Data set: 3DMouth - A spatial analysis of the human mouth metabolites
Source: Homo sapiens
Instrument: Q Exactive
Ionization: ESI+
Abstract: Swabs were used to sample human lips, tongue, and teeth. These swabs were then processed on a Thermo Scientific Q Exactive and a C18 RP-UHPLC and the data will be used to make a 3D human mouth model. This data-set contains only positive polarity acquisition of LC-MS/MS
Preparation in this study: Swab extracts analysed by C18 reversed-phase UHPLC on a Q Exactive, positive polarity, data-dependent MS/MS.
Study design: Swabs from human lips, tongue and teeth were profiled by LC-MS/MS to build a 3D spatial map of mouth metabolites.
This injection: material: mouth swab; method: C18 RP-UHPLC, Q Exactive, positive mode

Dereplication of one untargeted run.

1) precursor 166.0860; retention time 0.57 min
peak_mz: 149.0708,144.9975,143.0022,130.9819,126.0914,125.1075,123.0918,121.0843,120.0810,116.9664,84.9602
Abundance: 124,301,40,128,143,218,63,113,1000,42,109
annotation: -,-,-,-,-,-,-,-,C8H10N+ phenylalanine immonium,-,-
C9H11NO2, seen as [M+H]+; assigned to Phenylalanine, NC(Cc1ccccc1)C(=O)O. Likely class: Carboxylic acids and derivatives.
Structure candidates for C9H11NO2 [M+H]+, most likely first: 92% Phenylalanine, NC(Cc1ccccc1)C(=O)O; 8% none of these

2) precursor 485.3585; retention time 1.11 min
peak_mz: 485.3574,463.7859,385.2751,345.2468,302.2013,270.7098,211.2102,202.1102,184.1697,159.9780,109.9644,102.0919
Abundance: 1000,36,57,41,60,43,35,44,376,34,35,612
annotation: C26H49N2O6+ precursor,-,C25H37O3+,-,-,-,-,-,C11H22NO+,-,-,C5H12NO+
C26H49N2O6+; most likely C26H48N2O6 as [M+H]+. No structure assigned. Likely class: Piperidines.
Structure candidates for C26H48N2O6 [M+H]+, most likely first: 49% CC1(C)CC(OC(=O)CCC(=O)OC2CC(C)(C)N(CCO)C(C)(C)C2)CC(C)(C)N1CCO; 5% CCON1C(C)(C)CC(OC(=O)CCC(=O)OC2CC(C)(C)N(OCC)C(C)(C)C2)CC1(C)C; 46% none of these

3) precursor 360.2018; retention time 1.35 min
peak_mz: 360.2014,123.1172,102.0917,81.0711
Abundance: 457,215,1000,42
annotation: C17H30NO7+ precursor,C9H15+,C5H12NO+,C6H9+
C17H30NO7+; most likely C17H29NO7 as [M+H]+. No structure assigned.
Structure candidates for C17H29NO7 [M+H]+, most likely first: 13% CC1(C)CC(OC(=O)CC(CC(=O)O)C(=O)O)CC(C)(C)N1CCO (in silico); 87% none of these

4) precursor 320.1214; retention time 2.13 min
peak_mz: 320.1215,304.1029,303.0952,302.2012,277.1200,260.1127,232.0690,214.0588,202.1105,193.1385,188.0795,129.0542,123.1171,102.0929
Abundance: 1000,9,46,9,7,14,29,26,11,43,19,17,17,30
annotation: C13H19N3NaO5+ precursor,-,C13H16N2NaO5+ loss of NH3,-,-,-,C9H11N3NaO3+ loss of C4H8O2,C9H9N3NaO2+,-,-,C8H11N3NaO+,-,C9H15+,C5H12NO+
C13H19N3NaO5+; most likely C13H19N3O5 as [M+Na]+. No structure assigned. Likely class: Benzene and substituted derivatives.

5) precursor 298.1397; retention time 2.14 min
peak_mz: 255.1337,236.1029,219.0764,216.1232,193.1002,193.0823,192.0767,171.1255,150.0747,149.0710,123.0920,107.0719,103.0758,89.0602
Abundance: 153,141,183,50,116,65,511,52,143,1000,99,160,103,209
annotation: C12H19N2O4+ loss of HNCO,C11H14N3O3+ loss of C2H6O2,C11H11N2O3+ loss of C2H9NO2,C10H18NO4+ loss of C3H2N2O,-,-,C9H10N3O2+,-,-,C8H9N2O+,C7H11N2+,C4H11O3+,C5H11O2+,C4H9O2+
C13H20N3O5+; most likely C13H19N3O5 as [M+H]+. No structure assigned.

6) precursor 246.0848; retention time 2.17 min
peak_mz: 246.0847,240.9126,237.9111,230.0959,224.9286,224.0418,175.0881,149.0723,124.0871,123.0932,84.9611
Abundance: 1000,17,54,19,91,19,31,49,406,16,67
annotation: C10H13N3NaO3+ precursor,-,-,-,-,-,C10H11N2O+ loss of H2NNaO2,C8H9N2O+ loss of C2H4NNaO2,C6H10N3+,C7H11N2+,-
Composition C10H13N3NaO3+; not identified further. This ion alone may not settle the call.

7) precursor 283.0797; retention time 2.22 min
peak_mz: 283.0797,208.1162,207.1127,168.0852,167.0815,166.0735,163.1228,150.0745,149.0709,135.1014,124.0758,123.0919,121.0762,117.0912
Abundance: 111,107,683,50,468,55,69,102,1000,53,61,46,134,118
annotation: C12H12N4NaO3+ precursor,-,-,-,C8H11N2O2+,-,-,-,C8H9N2O+,-,C7H10NO+,-,C7H9N2+,-
Composition C12H12N4NaO3+; not identified further. This ion alone may not settle the call.

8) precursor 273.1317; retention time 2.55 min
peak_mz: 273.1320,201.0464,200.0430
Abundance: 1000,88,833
annotation: C12H18N4NaO2+ precursor,-,C8H7N3NaO2+ loss of C4H11N
C12H18N4NaO2+; most likely C12H18N4O2 as [M+Na]+. No structure assigned. Likely class: Benzene and substituted derivatives. This ion alone may not settle the call.

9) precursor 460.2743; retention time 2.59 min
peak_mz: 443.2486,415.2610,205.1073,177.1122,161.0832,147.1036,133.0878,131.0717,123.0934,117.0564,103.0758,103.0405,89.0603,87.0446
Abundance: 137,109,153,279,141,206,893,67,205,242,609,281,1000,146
annotation: C19H39O11+ loss of NH3,-,C9H17O5+,C8H17O4+,-,C7H15O3+,-,C6H11O3+,-,C5H9O3+,C5H11O2+,C4H7O3+,C4H9O2+,C4H7O2+
C19H42NO11+; most likely C19H38O11 as [M+NH4]+. No structure assigned. Likely class: Carboxylic acids and derivatives.
Structure candidates for C19H38O11 [M+NH4]+, most likely first: 11% O=C(O)CCOCCOCCOCCOCCOCCOCCOCCOCCO; 9% COC(=O)COCCOCCOCCOCCOCCOCCOCCOCCO; 80% none of these

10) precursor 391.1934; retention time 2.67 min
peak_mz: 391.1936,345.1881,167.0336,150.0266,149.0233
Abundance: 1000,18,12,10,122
annotation: C16H32NaO9+ precursor,C15H30NaO7+ loss of CH2O2,-,-,C8H5O3+
C16H32NaO9+; most likely C16H32O9 as [M+Na]+. No structure assigned. Likely class: Carboxylic acids and derivatives. This ion alone may not settle the call.

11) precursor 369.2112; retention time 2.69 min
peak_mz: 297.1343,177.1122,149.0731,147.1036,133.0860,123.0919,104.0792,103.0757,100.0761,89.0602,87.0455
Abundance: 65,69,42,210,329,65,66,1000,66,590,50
annotation: -,C8H17O4+,-,C7H15O3+,-,-,-,C5H11O2+,-,C4H9O2+,C4H7O2+
C16H33O9+; most likely C16H32O9 as [M+H]+. No structure assigned. Likely class: Carboxylic acids and derivatives.
Structure candidates for C16H32O9 [M+H]+, most likely first: 20% COCCOCCOCCOCCOCCOCCOCCC(=O)O; 5% COCCOCCOCCOCC(=O)OCCOCCOCCOC (in silico); 4% COCCOCCOCCOCCOCCOCCOCCOC=O; 71% none of these

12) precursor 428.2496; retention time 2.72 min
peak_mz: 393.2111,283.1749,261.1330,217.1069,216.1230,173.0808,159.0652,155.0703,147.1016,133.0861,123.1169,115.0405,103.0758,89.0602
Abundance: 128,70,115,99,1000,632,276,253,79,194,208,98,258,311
annotation: C18H33O9+ loss of H2O + NH3,C12H27O7+,-,C10H17O5+,C10H18NO4+,C8H13O4+,C7H11O4+,-,C7H15O3+,-,C9H15+,C5H7O3+,C5H11O2+,C4H9O2+
Composition C18H38NO10+; not identified further.

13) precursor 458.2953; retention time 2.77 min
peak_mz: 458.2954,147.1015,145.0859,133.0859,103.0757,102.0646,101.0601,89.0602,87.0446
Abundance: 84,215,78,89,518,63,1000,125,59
annotation: C20H44NO10+ precursor,C7H15O3+,C7H13O3+,-,C5H11O2+,-,C5H9O2+,C4H9O2+,C4H7O2+
C20H44NO10+; most likely C20H40O10 as [M+NH4]+. No structure assigned.
Structure candidates for C20H40O10 [M+NH4]+, most likely first: 24% CCOC(=O)CCOCCOCCOCCOCCOCCOCCOCCOC; 7% CCC(=O)OCCOCCOCCOCCOCCOCCOCCOCCOC; 4% COCCOCCOCCOCCOCCOCCOCCOCCCC(=O)OC (in silico); 65% none of these

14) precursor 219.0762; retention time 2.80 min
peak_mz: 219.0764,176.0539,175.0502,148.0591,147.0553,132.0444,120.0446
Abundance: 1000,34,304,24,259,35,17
annotation: C11H11N2O3+ precursor,-,C9H7N2O2+ loss of C2H4O,-,C8H7N2O+ loss of C3H4O2,C8H6NO+ loss of C3H5NO2,C7H6NO+ loss of C4H5NO2
Composition C11H11N2O3+; not identified further.

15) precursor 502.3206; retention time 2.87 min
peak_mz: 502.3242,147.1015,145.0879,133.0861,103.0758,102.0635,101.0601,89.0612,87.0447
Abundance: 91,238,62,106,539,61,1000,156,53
annotation: C22H48NO11+ precursor,C7H15O3+,C7H13O3+,-,C5H11O2+,-,C5H9O2+,C4H9O2+,C4H7O2+
C22H48NO11+; most likely C22H44O11 as [M+NH4]+. No structure assigned.
Structure candidates for C22H44O11 [M+NH4]+, most likely first: 9% CCOC(=O)CCOCCOCCOCCOCCOCCOCCOCCOCCOC; 3% COCCOCCOCCOCCOCCOCCOCCOCCOCCCC(=O)OC (in silico); 88% none of these

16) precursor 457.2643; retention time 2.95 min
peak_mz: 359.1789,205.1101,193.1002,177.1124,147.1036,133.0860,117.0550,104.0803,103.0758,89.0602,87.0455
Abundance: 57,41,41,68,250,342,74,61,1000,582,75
annotation: -,-,C15H13+,C8H17O4+,C7H15O3+,-,C5H9O3+,-,C5H11O2+,C4H9O2+,C4H7O2+
C20H41O11+; most likely C20H40O11 as [M+H]+. No structure assigned. Likely class: Carboxylic acids and derivatives.
Structure candidates for C20H40O11 [M+H]+, most likely first: 27% COCCOCCOCCOCCOCCOCCOCCOCCOCCC(=O)O; 11% COCCOCCOCCOCCOCCOCCOCCOCCOCC(=O)OC; 3% COCCOCCOCCOCCOCCOCCOCCOCCOCCOC=O; 59% none of these

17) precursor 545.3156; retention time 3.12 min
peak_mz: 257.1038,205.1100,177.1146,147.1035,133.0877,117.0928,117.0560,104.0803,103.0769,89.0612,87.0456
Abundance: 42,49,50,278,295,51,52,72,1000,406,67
annotation: C12H17O6+,-,-,C7H15O3+,-,C6H13O2+,C5H9O3+,-,C5H11O2+,C4H9O2+,C4H7O2+
C24H49O13+; most likely C24H48O13 as [M+H]+. No structure assigned. Likely class: Carboxylic acids and derivatives.
Structure candidates for C24H48O13 [M+H]+, most likely first: 30% COCCOCCOCCOCCOCCOCCOCCOCCOCCOCCOCCC(=O)O; 14% COCCOCCOCCOCCOCCOCCOCCOCCOCCOCCOCC(=O)OC; 56% none of these

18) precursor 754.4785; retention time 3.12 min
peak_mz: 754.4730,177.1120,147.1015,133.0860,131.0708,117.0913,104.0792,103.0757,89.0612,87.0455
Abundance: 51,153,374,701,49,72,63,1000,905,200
annotation: C33H72NO17+ precursor,C8H17O4+,C7H15O3+,-,C6H11O3+,C6H13O2+,-,C5H11O2+,C4H9O2+,C4H7O2+
C33H72NO17+; most likely C33H68O17 as [M+NH4]+. No structure assigned.
Structure candidates for C33H68O17 [M+NH4]+, most likely first: 48% COCCOCCOCCOCCOCCOCCOCCOCCOCCOCCOCCOCCOCCOCCOCCOCCO; 52% none of these

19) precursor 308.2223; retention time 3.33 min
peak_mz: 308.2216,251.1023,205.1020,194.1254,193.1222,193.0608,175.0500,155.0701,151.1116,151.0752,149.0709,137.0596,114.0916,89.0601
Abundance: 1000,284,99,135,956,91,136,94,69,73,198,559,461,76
annotation: C18H30NO3+ precursor,-,-,-,C12H17O2+,-,-,-,C10H15O+,C9H11O2+,-,C8H9O2+,C6H12NO+,-
C18H30NO3+; most likely C18H29NO3 as [M+H]+. No structure assigned.

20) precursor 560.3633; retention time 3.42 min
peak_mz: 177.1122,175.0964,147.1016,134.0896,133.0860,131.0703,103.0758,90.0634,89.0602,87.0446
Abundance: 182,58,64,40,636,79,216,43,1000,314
annotation: C8H17O4+,C8H15O4+,C7H15O3+,-,-,C6H11O3+,C5H11O2+,-,C4H9O2+,C4H7O2+
C25H54NO12+; most likely C25H50O12 as [M+NH4]+. No structure assigned. Likely class: Organooxygen compounds.
Structure candidates for C25H50O12 [M+NH4]+, most likely first: 44% C=CCOCCOCCOCCOCCOCCOCCOCCOCCOCCOCCOCCO; 5% CC(C)(C)OC(=O)CCOCCOCCOCCOCCOCCOCCOCCOCCOCCO; 3% C=C(C)OCCOCCOCCOCCOCCOCCOCCOCCOCCOCCOCCO (in silico); 48% none of these
